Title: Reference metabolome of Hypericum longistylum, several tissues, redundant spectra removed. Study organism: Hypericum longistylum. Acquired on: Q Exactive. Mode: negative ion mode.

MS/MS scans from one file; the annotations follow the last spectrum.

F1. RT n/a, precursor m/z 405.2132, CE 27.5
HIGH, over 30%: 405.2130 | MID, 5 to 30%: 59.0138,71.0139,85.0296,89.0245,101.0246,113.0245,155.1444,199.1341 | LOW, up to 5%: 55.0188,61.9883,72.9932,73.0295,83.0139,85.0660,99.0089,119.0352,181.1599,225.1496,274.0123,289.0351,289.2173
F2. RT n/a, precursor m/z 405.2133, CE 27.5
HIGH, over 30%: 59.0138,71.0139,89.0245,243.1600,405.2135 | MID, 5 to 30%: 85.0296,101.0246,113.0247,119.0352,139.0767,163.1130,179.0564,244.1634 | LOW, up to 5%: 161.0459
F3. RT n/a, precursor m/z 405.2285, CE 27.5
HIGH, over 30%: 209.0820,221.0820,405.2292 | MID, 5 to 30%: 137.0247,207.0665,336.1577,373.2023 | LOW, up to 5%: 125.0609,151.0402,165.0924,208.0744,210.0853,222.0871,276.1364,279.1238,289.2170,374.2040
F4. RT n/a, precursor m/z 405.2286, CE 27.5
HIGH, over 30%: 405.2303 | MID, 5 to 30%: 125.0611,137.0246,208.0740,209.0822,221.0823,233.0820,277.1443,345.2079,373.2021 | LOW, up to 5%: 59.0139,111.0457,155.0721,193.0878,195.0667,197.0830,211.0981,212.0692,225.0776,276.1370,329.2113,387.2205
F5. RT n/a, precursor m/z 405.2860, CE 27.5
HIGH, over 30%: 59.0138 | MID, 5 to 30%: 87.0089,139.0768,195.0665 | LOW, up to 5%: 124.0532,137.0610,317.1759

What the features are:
F1 (405.2132): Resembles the [M-H]- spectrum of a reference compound (CC(CCC1C(C(=O)O)=CC(=O)CC1(C)C)OC1OC(CO)C(O)C(O)C1O, m/z 401.1817); the precursor differs by +H4. Formula C19H34O9, [M-H]-. The formula is firmer than the structure.
Peaks:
- 405.2130: precursor
- 225.1496: C13H21O3-
- 181.1599: C12H21O-
- 119.0352: C4H7O4-
- 113.0245: C5H5O3-
- 101.0246: C4H5O3-
- 99.0089: C4H3O3-
- 89.0245: C3H5O3-
- 85.0296: C4H5O2-
- 83.0139: C4H3O2-
- 73.0295: C3H5O2-
- 72.9932: C2HO3-
- 71.0139: C3H3O2-
- 59.0138: C2H3O2-
- 55.0188: C3H3O-
F2 (405.2133): C19H33O9-; most likely C19H34O9 as [M-H]-. No structure assigned.
Peaks:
- 405.2135: precursor
- 243.1600: C13H23O4-
- 179.0564: C6H11O6-
- 163.1130: C11H15O-
- 161.0459: C6H9O5-
- 139.0767: C8H11O2-
- 119.0352: C4H7O4-
- 113.0247: C5H5O3-
- 101.0246: C4H5O3-
- 89.0245: C3H5O3-
- 85.0296: C4H5O2-
- 71.0139: C3H3O2-
- 59.0138: C2H3O2-
F3 (405.2285): C23H33O6-; most likely C23H34O6 as [M-H]-. No structure assigned.
Peaks:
- 405.2292: precursor
- 373.2023: C22H29O5-
- 289.2170: C19H29O2-
- 279.1238: C15H19O5-
- 221.0820: C12H13O4-
- 209.0820: C11H13O4-
- 207.0665: C11H11O4-
- 165.0924: C10H13O2-
- 151.0402: C8H7O3-
- 137.0247: C7H5O3-
- 125.0609: C7H9O2-
F4 (405.2286): The ion is C23H33O6-.
Peaks:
- 405.2303: precursor
- 373.2021: C22H29O5-
- 345.2079: C21H29O4-
- 329.2113: C21H29O3-
- 277.1443: C16H21O4-
- 276.1370: C16H20O4-•
- 233.0820: C13H13O4-
- 225.0776: C11H13O5-
- 221.0823: C12H13O4-
- 212.0692: C10H12O5-•
- 211.0981: C11H15O4-
- 209.0822: C11H13O4-
- 208.0740: C11H12O4-•
- 197.0830: C10H13O4-
- 195.0667: C10H11O4-
- 193.0878: C11H13O3-
- 155.0721: C8H11O3-
- 137.0246: C7H5O3-
- 125.0611: C7H9O2-
- 111.0457: C6H7O2-
- 59.0139: C2H3O2-
F5 (405.2860): The ion is C21H41O7-.
Peaks:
- 195.0665: C10H11O4-
- 139.0768: C8H11O2-
- 137.0610: C8H9O2-
- 87.0089: C3H3O3-
- 59.0138: C2H3O2-
